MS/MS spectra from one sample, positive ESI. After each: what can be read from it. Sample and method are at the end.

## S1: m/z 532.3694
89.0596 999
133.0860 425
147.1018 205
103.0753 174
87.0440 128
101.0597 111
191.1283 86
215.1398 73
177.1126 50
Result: Main product ions: 147.1018 C7H15O3+, 103.0753 C5H11O2+, 89.0596 C4H9O2+. Ion C24H54NO11+, likely [M+NH4]+ of C24H50O11; structure open. Class: Organooxygen compounds. (p = 0.97). It comes off at 5.5 min.
Chance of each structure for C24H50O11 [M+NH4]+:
  COCCOCCOCCOCCOCCOCCOCCOCCOCCOCCOC(C)C, p=0.11
  other, p=0.89

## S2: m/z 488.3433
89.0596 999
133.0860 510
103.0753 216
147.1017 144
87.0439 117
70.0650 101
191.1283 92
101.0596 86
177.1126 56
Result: Peaks explained: 103.0753 C5H11O2+, 89.0596 C4H9O2+. Ion C22H50NO10+, likely [M+NH4]+ of C22H46O10; structure open. (p = 0.96). It comes off at 5.3 min.
Chance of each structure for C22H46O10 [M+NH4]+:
  CCCOCCOCCOCCOCCOCCOCCOCCOCCOCCOC, p=0.28
  COCCOCCOCCOCCOCCOCCOCCOCCOCCOC(C)C, p=0.11
  other, p=0.61

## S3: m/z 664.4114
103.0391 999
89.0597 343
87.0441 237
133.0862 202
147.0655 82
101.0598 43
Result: Assigned ions: 103.0391 C4H7O3+, 89.0597 C4H9O2+. Ion C29H62NO15+, likely [M+NH4]+ of C29H58O15; structure open. Class: Carboxylic acids and derivatives. (p = 0.99). It comes off at 5.6 min.

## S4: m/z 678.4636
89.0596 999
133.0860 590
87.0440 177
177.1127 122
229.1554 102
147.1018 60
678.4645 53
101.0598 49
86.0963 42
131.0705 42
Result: Fragments: 177.1127 C8H17O4+, 147.1018 C7H15O3+, 89.0596 C4H9O2+, 87.0440 C4H7O2+. Ion C31H68NO14+, likely [M+NH4]+ of C31H64O14; structure open. Class: Organooxygen compounds. (p = 0.91). It comes off at 5.5 min.

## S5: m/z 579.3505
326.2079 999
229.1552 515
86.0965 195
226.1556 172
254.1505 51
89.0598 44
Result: Assigned ions: 326.2079 C16H28N3O4+, 229.1552 C11H21N2O3+, 226.1556 C11H20N3O2+, 86.0965 C5H12N+. Ion C28H47N6O7+, likely [M+H]+ of C28H46N6O7; structure open. Class: Polypeptides. (p = 0.97). It comes off at 5.3 min.

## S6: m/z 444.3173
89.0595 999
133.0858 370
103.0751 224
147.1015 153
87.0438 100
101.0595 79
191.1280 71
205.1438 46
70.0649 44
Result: Assigned ions: 147.1015 C7H15O3+, 103.0751 C5H11O2+, 89.0595 C4H9O2+, 87.0438 C4H7O2+. Ion C20H46NO9+, likely [M+NH4]+ of C20H42O9; structure open. (p = 0.93). It comes off at 5.2 min.

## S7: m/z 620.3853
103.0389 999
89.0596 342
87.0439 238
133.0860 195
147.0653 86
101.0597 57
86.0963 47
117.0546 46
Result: Assigned ions: 147.0653 C6H11O4+, 117.0546 C5H9O3+, 103.0389 C4H7O3+, 101.0597 C5H9O2+, 89.0596 C4H9O2+, 87.0439 C4H7O2+. Ion C27H58NO14+, likely [M+NH4]+ of C27H54O14; structure open. Class: Carboxylic acids and derivatives. (p = 0.99). It comes off at 5.5 min.

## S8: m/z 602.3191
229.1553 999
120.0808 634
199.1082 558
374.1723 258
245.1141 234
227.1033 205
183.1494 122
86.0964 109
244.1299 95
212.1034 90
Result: Main product ions: 229.1553 C11H21N2O3+, 199.1082 C9H15N2O3+, 120.0808 C8H10N+. Ion C30H44N5O8+, likely [M+H]+ of C30H43N5O8; structure open. (p = 0.96). It comes off at 5.3 min.
Chance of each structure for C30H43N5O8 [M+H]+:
  CCC(C)C(NC(=O)C1CCCN1C(=O)C(Cc1ccccc1)NC(=O)C1CCCN1C(=O)C(N)CCC(=O)O)C(=O)O (in silico), p=0.09
  CC(C)CC(NC(=O)C1CCCN1C(=O)C(Cc1ccccc1)NC(=O)C1CCCN1C(=O)C(N)CCC(=O)O)C(=O)O (in silico), p=0.04
  other, p=0.87

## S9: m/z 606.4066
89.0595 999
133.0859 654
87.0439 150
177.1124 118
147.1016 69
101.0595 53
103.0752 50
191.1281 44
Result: Assigned ions: 89.0595 C4H9O2+, 87.0439 C4H7O2+. Ion C27H60NO13+, likely [M+NH4]+ of C27H56O13; structure open. (p = 0.99). It comes off at 5.3 min.

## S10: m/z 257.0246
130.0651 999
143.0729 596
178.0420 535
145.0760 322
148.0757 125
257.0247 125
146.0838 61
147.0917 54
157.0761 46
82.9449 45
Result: Assigned ions: 178.0420 C10H9ClN+, 145.0760 C9H9N2+, 130.0651 C9H8N+. Tentative composition C11H11Cl2N2O+. (p = 0.84). It comes off at 5.4 min.

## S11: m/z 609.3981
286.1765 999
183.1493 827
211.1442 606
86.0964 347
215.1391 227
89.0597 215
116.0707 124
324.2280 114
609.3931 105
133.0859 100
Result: Peaks explained: 286.1765 C13H24N3O4+, 215.1391 C10H19N2O3+, 211.1442 C11H19N2O2+, 183.1493 C10H19N2O+, 116.0707 C5H10NO2+, 86.0964 C5H12N+. Ion C30H53N6O7+, likely [M+H]+ of C30H52N6O7; structure open. (p = 0.99). It comes off at 5.2 min.

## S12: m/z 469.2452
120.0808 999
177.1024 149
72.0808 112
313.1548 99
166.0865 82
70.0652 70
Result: Peaks explained: 313.1548 C18H21N2O3+, 177.1024 C10H13N2O+, 120.0808 C8H10N+, 72.0808 C4H10N+. Ion C25H33N4O5+, likely [M+H]+ of C25H32N4O5; structure open. (p = 0.94). It comes off at 5.2 min.
Chance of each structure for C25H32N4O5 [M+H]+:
  CC(C)C(N)C(=O)NCC(=O)NC(Cc1ccccc1)C(=O)NC(Cc1ccccc1)C(=O)O, p=0.45
  CCCC(N)C(=O)NCC(=O)NC(Cc1ccccc1)C(=O)NC(Cc1ccccc1)C(=O)O, p=0.09
  other, p=0.46

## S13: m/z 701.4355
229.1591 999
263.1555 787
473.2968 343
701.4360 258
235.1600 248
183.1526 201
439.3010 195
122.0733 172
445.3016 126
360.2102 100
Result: No confident match or formula. It comes off at 5.2 min.

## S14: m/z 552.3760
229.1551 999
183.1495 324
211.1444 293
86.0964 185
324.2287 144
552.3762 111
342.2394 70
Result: Main product ions: 342.2394 C17H32N3O4+, 324.2287 C17H30N3O3+, 229.1551 C11H21N2O3+, 211.1444 C11H19N2O2+, 183.1495 C10H19N2O+, 86.0964 C5H12N+. Ion C28H50N5O6+, likely [M+H]+ of C28H49N5O6; structure open. (p = 1.00). It comes off at 5.6 min.
Chance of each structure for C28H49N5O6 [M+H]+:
  CC(C)CC(N)C(=O)N1CCCC1C(=O)NC(CC(C)C)C(=O)N1CCCC1C(=O)NC(CC(C)C)C(=O)O, p=0.33
  CCC(C)C(N)C(=O)N1CCCC1C(=O)NC(C(=O)N1CCCC1C(=O)NC(C(=O)O)C(C)CC)C(C)CC (in silico), p=0.10
  other, p=0.57

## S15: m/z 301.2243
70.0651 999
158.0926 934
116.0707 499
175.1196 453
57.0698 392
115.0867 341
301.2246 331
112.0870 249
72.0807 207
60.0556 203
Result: Main product ions: 175.1196 C6H15N4O2+, 158.0926 C6H12N3O2+, 116.0707 C5H10NO2+, 115.0867 C5H11N2O+, 70.0651 C4H8N+, 57.0698 C4H9+. Ion C14H29N4O3+, likely [M+H]+ of C14H28N4O3; structure open. (p = 0.99). It comes off at 5.2 min.
Chance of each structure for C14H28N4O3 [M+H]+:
  5-(diaminomethylideneamino)-2-(octanoylamino)pentanoic acid, CCCCCCCC(=O)NC(CCCNC(=N)N)C(=O)O (in silico), p=0.12
  other, p=0.88

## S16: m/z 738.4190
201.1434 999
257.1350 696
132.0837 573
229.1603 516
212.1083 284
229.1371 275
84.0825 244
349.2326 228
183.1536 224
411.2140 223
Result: Not annotated. It comes off at 5.5 min.

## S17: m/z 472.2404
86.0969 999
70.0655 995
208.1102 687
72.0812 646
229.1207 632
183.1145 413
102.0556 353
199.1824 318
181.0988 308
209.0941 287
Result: Assigned ions: 86.0969 C5H12N+, 70.0655 C4H8N+. Ion C20H34N5O8+, likely [M+H]+ of C20H33N5O8; structure open. (p = 0.95). It comes off at 5.6 min.

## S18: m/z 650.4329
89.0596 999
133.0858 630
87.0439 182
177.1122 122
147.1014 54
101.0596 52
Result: Main product ions: 89.0596 C4H9O2+, 87.0439 C4H7O2+. Ion C29H64NO14+, likely [M+NH4]+ of C29H60O14; structure open. (p = 0.92). It comes off at 5.4 min.

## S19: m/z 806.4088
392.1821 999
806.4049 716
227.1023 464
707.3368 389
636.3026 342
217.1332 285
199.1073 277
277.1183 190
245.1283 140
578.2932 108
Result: Peaks explained: 636.3026 C33H42N5O8+, 227.1023 C10H15N2O4+, 217.1332 C13H17N2O+. Ion C41H56N7O10+, likely [M+H]+ of C41H55N7O10; structure open. (p = 0.96). It comes off at 5.5 min.

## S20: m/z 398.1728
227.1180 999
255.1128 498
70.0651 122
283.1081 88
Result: Main product ions: 255.1128 C15H15N2O2+, 227.1180 C14H15N2O+. Ion C21H24N3O5+, likely [M+H]+ of C21H23N3O5; structure open. (p = 0.94). It comes off at 5.4 min.

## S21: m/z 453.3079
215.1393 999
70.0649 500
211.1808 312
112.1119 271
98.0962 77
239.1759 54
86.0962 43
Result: Composition C23H41N4O5+; not identified further. (p = 0.96). It comes off at 5.2 min.

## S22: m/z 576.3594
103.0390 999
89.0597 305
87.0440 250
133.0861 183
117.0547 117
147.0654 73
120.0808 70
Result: Assigned ions: 147.0654 C6H11O4+, 117.0547 C5H9O3+, 103.0390 C4H7O3+, 89.0597 C4H9O2+, 87.0440 C4H7O2+. Ion C25H54NO13+, likely [M+NH4]+ of C25H50O13; structure open. (p = 0.98). It comes off at 5.3 min.

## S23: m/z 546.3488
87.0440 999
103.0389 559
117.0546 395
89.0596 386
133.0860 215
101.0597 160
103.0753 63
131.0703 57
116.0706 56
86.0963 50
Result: Fragments: 103.0389 C4H7O3+, 87.0440 C4H7O2+. Ion C24H52NO12+, likely [M+NH4]+ of C24H48O12; structure open. (p = 0.99). It comes off at 5.6 min.

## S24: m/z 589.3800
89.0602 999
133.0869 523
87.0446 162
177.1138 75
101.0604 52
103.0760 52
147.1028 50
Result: Composition C27H57O13+; not identified further. Another ion of the same compound would help confirm this. (p = 0.96). It comes off at 5.3 min.

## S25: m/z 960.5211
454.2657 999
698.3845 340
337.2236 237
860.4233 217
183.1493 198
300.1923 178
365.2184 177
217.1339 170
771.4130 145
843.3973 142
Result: Assigned ions: 217.1339 C13H17N2O+, 183.1493 C10H19N2O+. Ion C49H70N9O11+, likely [M+H]+ of C49H69N9O11; structure open. Class: Carboxylic acids and derivatives. (p = 0.91). It comes off at 5.3 min.

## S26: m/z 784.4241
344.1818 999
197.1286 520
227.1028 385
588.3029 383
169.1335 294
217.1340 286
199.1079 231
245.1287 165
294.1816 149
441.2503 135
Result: Main product ions: 588.3029 C29H42N5O8+, 227.1028 C10H15N2O4+, 217.1340 C13H17N2O+, 199.1079 C9H15N2O3+, 197.1286 C10H17N2O2+, 169.1335 C9H17N2O+. Ion C39H58N7O10+, likely [M+H]+ of C39H57N7O10; structure open. (p = 0.95). It comes off at 5.5 min.
Chance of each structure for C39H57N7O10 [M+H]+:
  CC(C)C(NC(=O)C(CCC(=O)O)NC(=O)C1CCCN1C(=O)C(Cc1ccccc1)NC(=O)C1CCCN1C(=O)C(NC(=O)C1CCCN1)C(C)C)C(=O)O (in silico), p=0.07
  CC(C)C(N)C(=O)N1CCCC1C(=O)N1CCCC1C(=O)NC(Cc1ccccc1)C(=O)N1CCCC1C(=O)NC(CCC(=O)O)C(=O)NC(C(=O)O)C(C)C (in silico), p=0.04
  other, p=0.89

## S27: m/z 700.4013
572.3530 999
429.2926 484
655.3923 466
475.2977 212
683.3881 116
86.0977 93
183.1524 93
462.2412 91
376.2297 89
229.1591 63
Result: Unknown. It comes off at 5.2 min.

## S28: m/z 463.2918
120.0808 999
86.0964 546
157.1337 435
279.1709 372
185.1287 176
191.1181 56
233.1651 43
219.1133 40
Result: Assigned ions: 279.1709 C15H23N2O3+, 191.1181 C11H15N2O+, 185.1287 C9H17N2O2+, 157.1337 C8H17N2O+, 120.0808 C8H10N+, 86.0964 C5H12N+. Ion C24H39N4O5+, likely [M+H]+ of C24H38N4O5; structure open. (p = 0.98). It comes off at 5.5 min.

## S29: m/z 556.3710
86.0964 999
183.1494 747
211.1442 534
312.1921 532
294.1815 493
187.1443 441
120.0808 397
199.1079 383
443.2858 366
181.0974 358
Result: Fragments: 312.1921 C15H26N3O4+, 294.1815 C15H24N3O3+, 211.1442 C11H19N2O2+, 187.1443 C9H19N2O2+, 183.1494 C10H19N2O+, 86.0964 C5H12N+. Ion C27H50N5O7+, likely [M+H]+ of C27H49N5O7; structure open. Class: Polypeptides. (p = 0.99). It comes off at 5.2 min.

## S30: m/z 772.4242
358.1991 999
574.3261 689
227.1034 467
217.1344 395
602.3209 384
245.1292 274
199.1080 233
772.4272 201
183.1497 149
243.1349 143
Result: Peaks explained: 245.1292 C14H17N2O2+, 217.1344 C13H17N2O+. Ion C38H58N7O10+, likely [M+H]+ of C38H57N7O10; structure open. (p = 0.91). It comes off at 5.3 min.

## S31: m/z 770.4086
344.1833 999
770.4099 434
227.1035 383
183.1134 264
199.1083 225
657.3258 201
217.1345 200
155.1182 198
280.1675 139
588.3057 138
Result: Assigned ions: 199.1083 C9H15N2O3+, 183.1134 C9H15N2O2+. Ion C38H56N7O10+, likely [M+H]+ of C38H55N7O10; structure open. (p = 0.96). It comes off at 5.2 min.

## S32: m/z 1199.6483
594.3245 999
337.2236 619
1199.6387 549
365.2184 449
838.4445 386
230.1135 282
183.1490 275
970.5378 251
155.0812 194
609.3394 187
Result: No confident match or formula. It comes off at 5.2 min.

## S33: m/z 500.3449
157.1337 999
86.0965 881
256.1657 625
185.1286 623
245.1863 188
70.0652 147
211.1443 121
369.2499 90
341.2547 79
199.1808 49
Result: Peaks explained: 256.1657 C12H22N3O3+, 157.1337 C8H17N2O+, 86.0965 C5H12N+. Ion C24H46N5O6+, likely [M+H]+ of C24H45N5O6; structure open. (p = 0.99). It comes off at 5.2 min.

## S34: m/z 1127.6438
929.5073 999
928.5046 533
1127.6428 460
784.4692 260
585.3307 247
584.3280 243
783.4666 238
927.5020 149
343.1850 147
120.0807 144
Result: Unknown. It comes off at 5.5 min.

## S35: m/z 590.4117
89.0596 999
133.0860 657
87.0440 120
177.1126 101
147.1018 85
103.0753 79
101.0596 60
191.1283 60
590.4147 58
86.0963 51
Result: Peaks explained: 89.0596 C4H9O2+, 87.0440 C4H7O2+. Ion C27H60NO12+, likely [M+NH4]+ of C27H56O12; structure open. Class: Organooxygen compounds. (p = 0.94). It comes off at 5.2 min.

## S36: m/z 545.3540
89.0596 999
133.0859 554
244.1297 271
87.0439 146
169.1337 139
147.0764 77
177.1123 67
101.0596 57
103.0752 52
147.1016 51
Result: Peaks explained: 177.1123 C8H17O4+, 89.0596 C4H9O2+, 87.0439 C4H7O2+. Composition C25H53O12+; not identified further. Class: Organooxygen compounds. (p = 0.96). It comes off at 5.2 min.

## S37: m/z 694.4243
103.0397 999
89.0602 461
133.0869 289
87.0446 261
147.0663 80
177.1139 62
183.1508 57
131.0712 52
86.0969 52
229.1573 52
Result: Peaks explained: 103.0397 C4H7O3+, 89.0602 C4H9O2+. Ion C30H64NO16+, likely [M+NH4]+ of C30H60O16; structure open. (p = 0.94). It comes off at 5.2 min.
Chance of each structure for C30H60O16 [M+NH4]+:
  CCOC(=O)COCCOCCOCCOCCOCCOCCOCCOCCOCCOCCOCCOCCOCCO (in silico), p=0.11
  COCCOCCOCCOCCOCCOCCOCCOCCOCCOCCOCCOCCOCCOCC(=O)OC, p=0.04
  other, p=0.85

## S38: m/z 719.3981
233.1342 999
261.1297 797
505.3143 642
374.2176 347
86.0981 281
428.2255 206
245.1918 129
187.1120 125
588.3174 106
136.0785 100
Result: Unassigned. It comes off at 5.4 min.

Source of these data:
Species: Escherichia coli
Acquired on: Orbitrap ID-X
Study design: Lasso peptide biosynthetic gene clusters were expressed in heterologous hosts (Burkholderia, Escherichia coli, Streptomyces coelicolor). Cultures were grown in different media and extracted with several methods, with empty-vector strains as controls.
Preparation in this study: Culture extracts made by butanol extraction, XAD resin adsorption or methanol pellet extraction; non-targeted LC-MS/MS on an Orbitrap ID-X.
Sample metadata: method: Orbitrap ID-X LC-MS/MS; extract: XAD resin
Study: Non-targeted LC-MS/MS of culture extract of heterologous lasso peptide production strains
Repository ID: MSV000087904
